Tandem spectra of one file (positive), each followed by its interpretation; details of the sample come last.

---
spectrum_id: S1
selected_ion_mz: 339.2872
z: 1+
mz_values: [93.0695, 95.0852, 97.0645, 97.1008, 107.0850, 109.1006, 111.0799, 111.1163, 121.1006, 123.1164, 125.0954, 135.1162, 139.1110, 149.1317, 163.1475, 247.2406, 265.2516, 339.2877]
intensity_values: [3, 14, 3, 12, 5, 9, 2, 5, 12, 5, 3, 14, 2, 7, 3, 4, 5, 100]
ion: ["C7H9+", "C7H11+", "C6H9O+", "C7H13+", "C8H11+", "C8H13+", "C7H11O+", "C8H15+", "C9H13+", "C9H15+", "C8H13O+", "C10H15+", "C9H15O+", "C11H17+", "C12H19+", "C18H31+ (C3H8O3 lost)", "C18H33O+ (C3H6O2 lost)", "precursor"]
The ion is C21H39O3+. RT = 82.8 min

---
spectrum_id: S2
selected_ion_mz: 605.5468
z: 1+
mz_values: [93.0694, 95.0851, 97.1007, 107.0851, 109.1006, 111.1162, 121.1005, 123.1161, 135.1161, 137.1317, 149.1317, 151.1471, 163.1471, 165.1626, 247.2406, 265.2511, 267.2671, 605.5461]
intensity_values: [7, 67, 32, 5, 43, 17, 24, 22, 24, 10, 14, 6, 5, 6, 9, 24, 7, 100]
ion: ["C7H9+", "C7H11+", "C7H13+", "C8H11+", "C8H13+", "C8H15+", "C9H13+", "C9H15+", "C10H15+", "C10H17+", "C11H17+", "C11H19+", "C12H19+", "C12H21+", "C18H31+", "C18H33O+", "C18H35O+", "precursor"]
C39H73O4+; most likely C39H74O5 as [M+H-H2O]+. No structure assigned. Class: Glycerolipids. RT = 83.0 min

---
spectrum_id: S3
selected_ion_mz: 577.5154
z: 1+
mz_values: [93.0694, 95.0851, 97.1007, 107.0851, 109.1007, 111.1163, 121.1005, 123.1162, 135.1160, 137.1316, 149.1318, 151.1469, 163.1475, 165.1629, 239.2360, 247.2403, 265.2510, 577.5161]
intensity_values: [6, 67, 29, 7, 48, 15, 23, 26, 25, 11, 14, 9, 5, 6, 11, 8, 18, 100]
ion: ["C7H9+", "C7H11+", "C7H13+", "C8H11+", "C8H13+", "C8H15+", "C9H13+", "C9H15+", "C10H15+", "C10H17+", "C11H17+", "C11H19+", "C12H19+", "C12H21+", "C16H31O+", "C18H31+", "C18H33O+", "precursor"]
The ion is C37H69O4+. Class: Glycerolipids. RT = 83.1 min

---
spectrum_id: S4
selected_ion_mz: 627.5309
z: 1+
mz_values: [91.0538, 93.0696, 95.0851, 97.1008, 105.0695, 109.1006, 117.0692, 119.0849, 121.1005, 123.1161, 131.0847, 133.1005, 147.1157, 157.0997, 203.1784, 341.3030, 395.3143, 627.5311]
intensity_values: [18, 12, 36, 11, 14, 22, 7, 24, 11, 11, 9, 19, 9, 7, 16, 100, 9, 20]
ion: ["C7H7+", "C7H9+", "C7H11+", "C7H13+", "C8H9+", "C8H13+", "C9H9+", "C9H11+", "C9H13+", "C9H15+", "C10H11+", "C10H13+", "C11H15+", "C12H13+", "C15H23+", "C21H41O3+", "C24H43O4+", "precursor"]
C41H71O4+; most likely C41H72O5 as [M+H-H2O]+. No structure assigned. Class: Glycerolipids. RT = 83.4 min

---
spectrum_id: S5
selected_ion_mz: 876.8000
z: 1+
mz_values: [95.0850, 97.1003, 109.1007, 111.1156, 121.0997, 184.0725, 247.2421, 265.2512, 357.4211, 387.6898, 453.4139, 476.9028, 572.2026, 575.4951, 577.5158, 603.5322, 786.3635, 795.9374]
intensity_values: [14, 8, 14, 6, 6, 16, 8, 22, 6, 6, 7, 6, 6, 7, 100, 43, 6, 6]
ion: ["C7H11+", "C7H13+", "C8H13+", "C8H15+", "C9H13+", null, null, "C18H33O+", null, null, null, null, null, null, "C37H69O4+", "C39H71O4+", null, null]
[M+NH4]+ of TG 52:2, C55H102O6 (rule-based lipid annotation). Sum composition; the individual chains are not resolved. RT = 83.7 min

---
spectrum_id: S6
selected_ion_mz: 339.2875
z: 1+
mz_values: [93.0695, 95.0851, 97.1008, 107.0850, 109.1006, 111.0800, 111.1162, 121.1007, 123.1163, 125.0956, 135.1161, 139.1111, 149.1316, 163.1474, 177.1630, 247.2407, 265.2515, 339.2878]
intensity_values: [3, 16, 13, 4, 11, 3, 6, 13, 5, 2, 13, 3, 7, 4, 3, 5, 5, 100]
ion: ["C7H9+", "C7H11+", "C7H13+", "C8H11+", "C8H13+", "C7H11O+", "C8H15+", "C9H13+", "C9H15+", "C8H13O+", "C10H15+", "C9H15O+", "C11H17+", "C12H19+", "C13H21+", "C18H31+ (C3H8O3 lost)", "C18H33O+ (C3H6O2 lost)", "precursor"]
The ion is C21H39O3+. RT = 83.8 min

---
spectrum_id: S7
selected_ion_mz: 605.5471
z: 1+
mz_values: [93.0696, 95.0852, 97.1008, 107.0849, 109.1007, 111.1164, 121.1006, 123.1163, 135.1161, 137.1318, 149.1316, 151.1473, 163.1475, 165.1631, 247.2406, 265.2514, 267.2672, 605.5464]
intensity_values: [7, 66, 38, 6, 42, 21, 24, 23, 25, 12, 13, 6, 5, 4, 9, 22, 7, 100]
ion: ["C7H9+", "C7H11+", "C7H13+", "C8H11+", "C8H13+", "C8H15+", "C9H13+", "C9H15+", "C10H15+", "C10H17+", "C11H17+", "C11H19+", "C12H19+", "C12H21+", "C18H31+", "C18H33O+", "C18H35O+", "precursor"]
C39H73O4+; most likely C39H74O5 as [M+H-H2O]+. No structure assigned. Class: Glycerolipids. RT = 84.1 min

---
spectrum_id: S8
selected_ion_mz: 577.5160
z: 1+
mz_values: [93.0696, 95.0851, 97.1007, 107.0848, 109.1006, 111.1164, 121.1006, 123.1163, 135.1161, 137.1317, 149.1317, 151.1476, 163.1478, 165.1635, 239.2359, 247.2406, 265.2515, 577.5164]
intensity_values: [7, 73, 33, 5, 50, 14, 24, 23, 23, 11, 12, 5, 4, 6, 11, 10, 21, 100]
ion: ["C7H9+", "C7H11+", "C7H13+", "C8H11+", "C8H13+", "C8H15+", "C9H13+", "C9H15+", "C10H15+", "C10H17+", "C11H17+", "C11H19+", "C12H19+", "C12H21+", "C16H31O+", "C18H31+", "C18H33O+", "precursor"]
The ion is C37H69O4+. Class: Glycerolipids. RT = 84.1 min

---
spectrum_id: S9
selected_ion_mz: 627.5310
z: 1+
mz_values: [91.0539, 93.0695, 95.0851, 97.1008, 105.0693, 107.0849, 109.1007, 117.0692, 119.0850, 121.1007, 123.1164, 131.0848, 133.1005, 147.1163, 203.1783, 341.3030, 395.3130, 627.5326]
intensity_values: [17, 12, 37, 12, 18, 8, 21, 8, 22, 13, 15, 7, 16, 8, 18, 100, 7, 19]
ion: ["C7H7+", "C7H9+", "C7H11+", "C7H13+", "C8H9+", "C8H11+", "C8H13+", "C9H9+", "C9H11+", "C9H13+", "C9H15+", "C10H11+", "C10H13+", "C11H15+", "C15H23+", "C21H41O3+", "C24H43O4+", "precursor"]
C41H71O4+; most likely C41H72O5 as [M+H-H2O]+. No structure assigned. Class: Glycerolipids. RT = 84.5 min

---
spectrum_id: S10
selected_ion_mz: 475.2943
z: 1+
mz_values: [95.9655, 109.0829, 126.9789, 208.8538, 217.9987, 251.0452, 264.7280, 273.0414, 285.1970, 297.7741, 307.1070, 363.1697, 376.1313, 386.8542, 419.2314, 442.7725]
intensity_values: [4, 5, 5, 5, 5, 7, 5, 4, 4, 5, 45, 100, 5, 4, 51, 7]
ion: [null, null, null, null, null, "C12H12O4P+", null, null, null, null, "C16H20O4P+", "C20H28O4P+", null, null, "C24H36O4P+ (C4H8 lost)", null]
C28H44O4P+; most likely C28H43O4P as [M+H]+. No structure assigned. Class: Organic phosphoric acids and derivatives. RT = 84.5 min.
Ranked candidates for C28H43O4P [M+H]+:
0.35 bis(2,4-ditert-butylphenyl) hydrogen phosphate, CC(C)(C)c1ccc(OP(=O)(O)Oc2ccc(C(C)(C)C)cc2C(C)(C)C)c(C(C)(C)C)c1
0.65 something else

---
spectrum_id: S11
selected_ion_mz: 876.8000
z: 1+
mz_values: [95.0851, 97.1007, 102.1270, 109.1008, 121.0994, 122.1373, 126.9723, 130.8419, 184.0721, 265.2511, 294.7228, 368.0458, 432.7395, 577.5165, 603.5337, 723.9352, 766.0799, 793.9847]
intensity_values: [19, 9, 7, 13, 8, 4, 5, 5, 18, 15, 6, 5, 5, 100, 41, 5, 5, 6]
ion: ["C7H11+", "C7H13+", "C6H16N+", "C8H13+", null, null, null, null, null, "C18H33O+", null, null, null, "C37H69O4+", "C39H71O4+", null, null, null]
Lipid: TG 52:2 (C55H102O6, [M+NH4]+). RT = 84.8 min

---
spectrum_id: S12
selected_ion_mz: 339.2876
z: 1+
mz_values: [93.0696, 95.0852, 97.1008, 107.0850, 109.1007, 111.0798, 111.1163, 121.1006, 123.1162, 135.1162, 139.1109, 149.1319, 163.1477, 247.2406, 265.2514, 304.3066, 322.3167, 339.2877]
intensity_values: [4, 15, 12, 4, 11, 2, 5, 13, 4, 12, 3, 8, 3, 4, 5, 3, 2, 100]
ion: ["C7H9+", "C7H11+", "C7H13+", "C8H11+", "C8H13+", "C7H11O+", "C8H15+", "C9H13+", "C9H15+", "C10H15+", "C9H15O+", "C11H17+", "C12H19+", "C18H31+ (C3H8O3 lost)", "C18H33O+ (C3H6O2 lost)", null, null, "precursor"]
The ion is C21H39O3+. RT = 84.9 min

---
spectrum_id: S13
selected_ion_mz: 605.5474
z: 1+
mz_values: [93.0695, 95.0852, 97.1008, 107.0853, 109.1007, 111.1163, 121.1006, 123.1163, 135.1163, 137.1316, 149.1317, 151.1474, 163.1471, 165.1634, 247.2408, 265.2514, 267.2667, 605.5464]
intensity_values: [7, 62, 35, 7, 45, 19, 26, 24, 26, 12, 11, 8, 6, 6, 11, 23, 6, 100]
ion: ["C7H9+", "C7H11+", "C7H13+", "C8H11+", "C8H13+", "C8H15+", "C9H13+", "C9H15+", "C10H15+", "C10H17+", "C11H17+", "C11H19+", "C12H19+", "C12H21+", "C18H31+", "C18H33O+", "C18H35O+", "precursor"]
C39H73O4+; most likely C39H74O5 as [M+H-H2O]+. No structure assigned. RT = 85.2 min

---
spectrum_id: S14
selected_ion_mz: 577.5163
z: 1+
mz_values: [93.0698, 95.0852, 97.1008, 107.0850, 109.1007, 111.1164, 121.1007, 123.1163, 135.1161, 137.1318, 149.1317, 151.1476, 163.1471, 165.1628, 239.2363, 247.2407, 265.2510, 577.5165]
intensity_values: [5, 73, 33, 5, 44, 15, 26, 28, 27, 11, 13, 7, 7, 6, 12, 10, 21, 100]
ion: ["C7H9+", "C7H11+", "C7H13+", "C8H11+", "C8H13+", "C8H15+", "C9H13+", "C9H15+", "C10H15+", "C10H17+", "C11H17+", "C11H19+", "C12H19+", "C12H21+", "C16H31O+", "C18H31+", "C18H33O+", "precursor"]
The ion is C37H69O4+. Class: Glycerolipids. RT = 85.2 min

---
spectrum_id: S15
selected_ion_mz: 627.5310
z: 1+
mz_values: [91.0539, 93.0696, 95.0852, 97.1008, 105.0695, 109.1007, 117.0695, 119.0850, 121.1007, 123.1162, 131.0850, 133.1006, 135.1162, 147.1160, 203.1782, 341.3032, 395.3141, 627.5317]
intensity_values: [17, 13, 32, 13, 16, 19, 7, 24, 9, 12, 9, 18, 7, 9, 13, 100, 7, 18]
ion: ["C7H7+", "C7H9+", "C7H11+", "C7H13+", "C8H9+", "C8H13+", "C9H9+", "C9H11+", "C9H13+", "C9H15+", "C10H11+", "C10H13+", "C10H15+", "C11H15+", "C15H23+", "C21H41O3+", "C24H43O4+", "precursor"]
C41H71O4+; most likely C41H72O5 as [M+H-H2O]+. No structure assigned. RT = 85.5 min

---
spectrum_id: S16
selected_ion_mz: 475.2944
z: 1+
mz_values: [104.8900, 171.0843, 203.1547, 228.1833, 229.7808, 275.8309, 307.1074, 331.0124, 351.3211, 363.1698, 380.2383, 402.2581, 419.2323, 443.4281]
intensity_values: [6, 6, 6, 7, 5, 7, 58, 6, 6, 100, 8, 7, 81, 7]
ion: [null, null, null, null, null, null, "C16H20O4P+", null, null, "C20H28O4P+", null, null, "C24H36O4P+ (C4H8 lost)", null]
C28H44O4P+; most likely C28H43O4P as [M+H]+. No structure assigned. Class: Organic phosphoric acids and derivatives. RT = 85.6 min.
Ranked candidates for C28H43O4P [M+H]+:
0.34 bis(2,4-ditert-butylphenyl) hydrogen phosphate, CC(C)(C)c1ccc(OP(=O)(O)Oc2ccc(C(C)(C)C)cc2C(C)(C)C)c(C(C)(C)C)c1
0.66 something else

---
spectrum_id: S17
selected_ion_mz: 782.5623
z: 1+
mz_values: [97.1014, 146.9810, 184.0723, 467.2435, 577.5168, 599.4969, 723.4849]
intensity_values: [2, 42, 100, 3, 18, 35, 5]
ion: [null, "C2H5NaO4P+", null, null, "C37H69O4+", "C37H68NaO4+", null]
The ion is C42H82NNaO8P+. Class: Glycerophospholipids. RT = 85.7 min

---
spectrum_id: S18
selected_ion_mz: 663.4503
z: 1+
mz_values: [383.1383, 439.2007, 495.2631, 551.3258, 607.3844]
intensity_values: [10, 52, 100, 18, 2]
ion: ["C22H24O4P+", "C26H32O4P+", "C30H40O4P+", "C34H48O4P+", null]
Tris(2,4-di-tert-butylphenyl)phosphate, C42H63O4P, [M+H]+, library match (level 2). SMILES CC(C)(C)c1ccc(OP(=O)(Oc2ccc(C(C)(C)C)cc2C(C)(C)C)Oc2ccc(C(C)(C)C)cc2C(C)(C)C)c(C(C)(C)C)c1. Compound class: Organic phosphoric acids and derivatives. RT = 86.1 min

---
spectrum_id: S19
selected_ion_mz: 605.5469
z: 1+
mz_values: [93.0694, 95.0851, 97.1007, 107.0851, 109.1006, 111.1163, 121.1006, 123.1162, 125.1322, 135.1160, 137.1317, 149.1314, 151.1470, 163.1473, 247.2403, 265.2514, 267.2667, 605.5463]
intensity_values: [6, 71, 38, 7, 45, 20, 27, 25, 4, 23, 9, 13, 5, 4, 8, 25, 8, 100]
ion: ["C7H9+", "C7H11+", "C7H13+", "C8H11+", "C8H13+", "C8H15+", "C9H13+", "C9H15+", "C9H17+", "C10H15+", "C10H17+", "C11H17+", "C11H19+", "C12H19+", "C18H31+", "C18H33O+", "C18H35O+", "precursor"]
C39H73O4+; most likely C39H74O5 as [M+H-H2O]+. No structure assigned. Class: Glycerolipids. RT = 86.2 min

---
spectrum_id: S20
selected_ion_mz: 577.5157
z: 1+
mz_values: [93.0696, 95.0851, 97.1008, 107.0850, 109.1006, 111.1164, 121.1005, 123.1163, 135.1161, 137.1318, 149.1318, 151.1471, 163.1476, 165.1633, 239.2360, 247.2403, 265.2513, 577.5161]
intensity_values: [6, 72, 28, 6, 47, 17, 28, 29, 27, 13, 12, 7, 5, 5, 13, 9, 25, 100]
ion: ["C7H9+", "C7H11+", "C7H13+", "C8H11+", "C8H13+", "C8H15+", "C9H13+", "C9H15+", "C10H15+", "C10H17+", "C11H17+", "C11H19+", "C12H19+", "C12H21+", "C16H31O+", "C18H31+", "C18H33O+", "precursor"]
The ion is C37H69O4+. Class: Glycerolipids. RT = 86.3 min

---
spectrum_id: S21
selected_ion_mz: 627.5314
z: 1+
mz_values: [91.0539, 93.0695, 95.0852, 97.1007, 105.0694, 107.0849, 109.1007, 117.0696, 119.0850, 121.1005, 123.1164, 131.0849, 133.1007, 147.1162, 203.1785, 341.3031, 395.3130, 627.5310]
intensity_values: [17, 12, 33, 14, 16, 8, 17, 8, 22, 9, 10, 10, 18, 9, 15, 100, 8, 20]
ion: ["C7H7+", "C7H9+", "C7H11+", "C7H13+", "C8H9+", "C8H11+", "C8H13+", "C9H9+", "C9H11+", "C9H13+", "C9H15+", "C10H11+", "C10H13+", "C11H15+", "C15H23+", "C21H41O3+", "C24H43O4+", "precursor"]
C41H71O4+; most likely C41H72O5 as [M+H-H2O]+. No structure assigned. Class: Glycerolipids. RT = 86.6 min

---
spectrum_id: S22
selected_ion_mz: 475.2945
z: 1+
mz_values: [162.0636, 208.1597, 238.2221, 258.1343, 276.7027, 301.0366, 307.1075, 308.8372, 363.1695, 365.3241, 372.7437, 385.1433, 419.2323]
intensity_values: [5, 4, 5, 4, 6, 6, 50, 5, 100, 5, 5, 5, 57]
ion: [null, null, null, null, null, null, "C16H20O4P+", null, "C20H28O4P+", null, null, null, "C24H36O4P+ (C4H8 lost)"]
C28H44O4P+; most likely C28H43O4P as [M+H]+. No structure assigned. Class: Organic phosphoric acids and derivatives. RT = 86.6 min.
Ranked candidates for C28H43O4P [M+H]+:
0.34 bis(2,4-ditert-butylphenyl) hydrogen phosphate, CC(C)(C)c1ccc(OP(=O)(O)Oc2ccc(C(C)(C)C)cc2C(C)(C)C)c(C(C)(C)C)c1
0.66 something else

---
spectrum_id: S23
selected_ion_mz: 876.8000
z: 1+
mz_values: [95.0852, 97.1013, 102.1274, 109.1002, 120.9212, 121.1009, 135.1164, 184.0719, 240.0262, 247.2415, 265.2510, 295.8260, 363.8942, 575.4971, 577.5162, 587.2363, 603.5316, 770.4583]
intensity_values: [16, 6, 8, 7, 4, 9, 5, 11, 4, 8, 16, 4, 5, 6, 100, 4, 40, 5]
ion: ["C7H11+", "C7H13+", "C6H16N+", "C8H13+", null, "C9H13+", "C10H15+", null, null, "C18H31+", "C18H33O+", null, null, null, "C37H69O4+", null, "C39H71O4+", null]
triacylglycerol; TG 52:2; C55H102O6; [M+NH4]+. Sum composition; the individual chains are not resolved. RT = 86.9 min

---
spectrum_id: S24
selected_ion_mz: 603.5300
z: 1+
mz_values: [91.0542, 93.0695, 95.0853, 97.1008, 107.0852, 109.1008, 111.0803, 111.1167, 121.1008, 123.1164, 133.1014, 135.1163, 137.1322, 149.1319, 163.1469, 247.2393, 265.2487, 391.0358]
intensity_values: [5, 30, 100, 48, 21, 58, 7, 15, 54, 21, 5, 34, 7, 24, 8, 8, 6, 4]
ion: ["C7H7+", "C7H9+", "C7H11+", "C7H13+", "C8H11+", "C8H13+", "C7H11O+", "C8H15+", "C9H13+", "C9H15+", "C10H13+", "C10H15+", "C10H17+", "C11H17+", "C12H19+", null, null, null]
C39H71O4+; most likely C39H72O5 as [M+H-H2O]+. No structure assigned. Class: Glycerolipids. RT = 87.0 min

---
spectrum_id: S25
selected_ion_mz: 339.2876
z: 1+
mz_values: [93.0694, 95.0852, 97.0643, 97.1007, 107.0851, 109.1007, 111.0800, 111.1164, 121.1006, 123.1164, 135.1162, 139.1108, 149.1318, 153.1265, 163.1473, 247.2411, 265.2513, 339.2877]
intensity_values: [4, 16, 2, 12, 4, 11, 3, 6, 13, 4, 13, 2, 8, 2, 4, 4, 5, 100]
ion: ["C7H9+", "C7H11+", "C6H9O+", "C7H13+", "C8H11+", "C8H13+", "C7H11O+", "C8H15+", "C9H13+", "C9H15+", "C10H15+", "C9H15O+", "C11H17+", "C10H17O+", "C12H19+", "C18H31+ (C3H8O3 lost)", "C18H33O+ (C3H6O2 lost)", "precursor"]
The ion is C21H39O3+. RT = 87.1 min

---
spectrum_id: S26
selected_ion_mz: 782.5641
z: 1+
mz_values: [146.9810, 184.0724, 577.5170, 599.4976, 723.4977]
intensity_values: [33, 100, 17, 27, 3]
ion: ["C2H5NaO4P+", null, "C37H69O4+", "C37H68NaO4+", null]
The ion is C42H82NNaO8P+. Class: Glycerophospholipids. RT = 87.2 min

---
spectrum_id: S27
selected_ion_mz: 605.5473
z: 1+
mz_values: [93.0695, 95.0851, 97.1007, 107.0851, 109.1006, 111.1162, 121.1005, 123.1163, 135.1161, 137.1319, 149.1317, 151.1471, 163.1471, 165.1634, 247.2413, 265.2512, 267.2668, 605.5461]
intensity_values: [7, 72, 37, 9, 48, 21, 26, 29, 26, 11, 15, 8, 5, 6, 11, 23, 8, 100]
ion: ["C7H9+", "C7H11+", "C7H13+", "C8H11+", "C8H13+", "C8H15+", "C9H13+", "C9H15+", "C10H15+", "C10H17+", "C11H17+", "C11H19+", "C12H19+", "C12H21+", "C18H31+", "C18H33O+", "C18H35O+", "precursor"]
C39H73O4+; most likely C39H74O5 as [M+H-H2O]+. No structure assigned. RT = 87.3 min

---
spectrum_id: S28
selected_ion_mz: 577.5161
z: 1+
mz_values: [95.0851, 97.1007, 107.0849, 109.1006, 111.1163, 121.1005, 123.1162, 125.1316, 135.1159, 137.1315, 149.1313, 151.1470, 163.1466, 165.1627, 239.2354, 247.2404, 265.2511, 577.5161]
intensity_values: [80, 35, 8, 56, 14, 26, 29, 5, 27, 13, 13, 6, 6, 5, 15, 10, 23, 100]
ion: ["C7H11+", "C7H13+", "C8H11+", "C8H13+", "C8H15+", "C9H13+", "C9H15+", "C9H17+", "C10H15+", "C10H17+", "C11H17+", "C11H19+", "C12H19+", "C12H21+", "C16H31O+", "C18H31+", "C18H33O+", "precursor"]
The ion is C37H69O4+. Class: Glycerolipids. RT = 87.3 min

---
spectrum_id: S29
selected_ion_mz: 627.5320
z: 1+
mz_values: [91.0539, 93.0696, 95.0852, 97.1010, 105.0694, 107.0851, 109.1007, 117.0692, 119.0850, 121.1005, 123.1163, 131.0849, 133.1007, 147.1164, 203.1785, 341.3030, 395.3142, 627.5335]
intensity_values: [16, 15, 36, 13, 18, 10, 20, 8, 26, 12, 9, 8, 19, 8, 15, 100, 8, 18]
ion: ["C7H7+", "C7H9+", "C7H11+", "C7H13+", "C8H9+", "C8H11+", "C8H13+", "C9H9+", "C9H11+", "C9H13+", "C9H15+", "C10H11+", "C10H13+", "C11H15+", "C15H23+", "C21H41O3+", "C24H43O4+", "precursor"]
C41H71O4+; most likely C41H72O5 as [M+H-H2O]+. No structure assigned. RT = 87.7 min

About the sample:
Organism: Homo sapiens
Instrument: LTQ Orbitrap Velos
Preparation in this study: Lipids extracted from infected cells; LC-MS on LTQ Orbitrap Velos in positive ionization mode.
Sample metadata: method: lipidomics, positive ionization, LTQ Orbitrap Velos; strain: 2B4; material: cells; treatment: icSARS-CoV infection; dose: MOI 5; time: 48 h post-infection
Data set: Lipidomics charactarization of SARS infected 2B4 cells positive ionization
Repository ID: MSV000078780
